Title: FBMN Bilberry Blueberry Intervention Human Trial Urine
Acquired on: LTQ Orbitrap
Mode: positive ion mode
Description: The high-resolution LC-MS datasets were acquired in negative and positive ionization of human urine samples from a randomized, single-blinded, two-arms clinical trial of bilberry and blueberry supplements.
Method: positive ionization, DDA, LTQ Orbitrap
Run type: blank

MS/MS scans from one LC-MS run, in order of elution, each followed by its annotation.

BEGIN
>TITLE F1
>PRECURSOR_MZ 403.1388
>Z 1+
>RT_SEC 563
<peak mz="388.115" i="53"/> [C20H20O8+•]
<peak mz="387.107" i="56"/> [C20H19O8+ (loss of CH4)]
<peak mz="373.092" i="100"/> [C19H17O8+ (loss of C2H6)]
<peak mz="370.105" i="48"/> [C20H18O7+•]
<peak mz="369.097" i="28"/> [C20H17O7+ (loss of CH6O)]
<peak mz="355.079" i="13"/> [C19H15O7+ (loss of C2H8O)]
<peak mz="352.855" i="12"/>
<peak mz="343.061" i="9"/>
<peak mz="341.104" i="7"/>
<peak mz="340.950" i="31"/>
<peak mz="339.085" i="8"/> [C19H15O6+ (loss of C2H8O2)]
<peak mz="270.155" i="13"/>
<peak mz="200.154" i="15"/>
<peak mz="196.123" i="10"/> [C15H16+•]
<peak mz="196.086" i="9"/>
<peak mz="196.058" i="9"/>
<peak mz="195.971" i="7"/>
<peak mz="120.069" i="10"/>
END
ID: Likely formula C21H22O8 ([M+H]+, ion C21H23O8+). Estimated probability 0.90.
Possible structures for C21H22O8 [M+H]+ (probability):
10% Hexamethylquercetagetin, COc1ccc(-c2oc3cc(OC)c(OC)c(OC)c3c(=O)c2OC)cc1OC
5% Nobiletin, COc1ccc(-c2cc(=O)c3c(OC)c(OC)c(OC)c(OC)c3o2)cc1OC
85% other

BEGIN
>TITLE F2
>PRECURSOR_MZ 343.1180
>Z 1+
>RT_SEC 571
<peak mz="340.913" i="28"/>
<peak mz="328.094" i="79"/> [C18H16O6+•]
<peak mz="327.086" i="7"/> [C18H15O6+ (loss of CH4)]
<peak mz="313.071" i="23"/>
<peak mz="310.084" i="15"/>
<peak mz="299.091" i="23"/> [C17H15O5+ (loss of C2H4O)]
<peak mz="283.685" i="15"/>
<peak mz="282.089" i="100"/> [C17H14O4+•]
<peak mz="270.163" i="11"/>
<peak mz="200.153" i="10"/>
<peak mz="196.140" i="9"/>
<peak mz="196.046" i="9"/>
<peak mz="195.962" i="8"/>
<peak mz="120.073" i="8"/>
<peak mz="93.987" i="7"/>
<peak mz="93.950" i="9"/>
<peak mz="93.940" i="11"/>
<peak mz="93.932" i="9"/>
END
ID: Likely formula C19H18O6 ([M+H]+, ion C19H19O6+). Estimated probability 0.90.
Possible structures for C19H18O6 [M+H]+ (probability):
10% zapotin, COc1cccc(OC)c1-c1cc(=O)c2c(OC)c(OC)ccc2o1
3% Scutellarein tetramethyl ether, COc1ccc(-c2cc(=O)c3c(OC)c(OC)c(OC)cc3o2)cc1
87% other
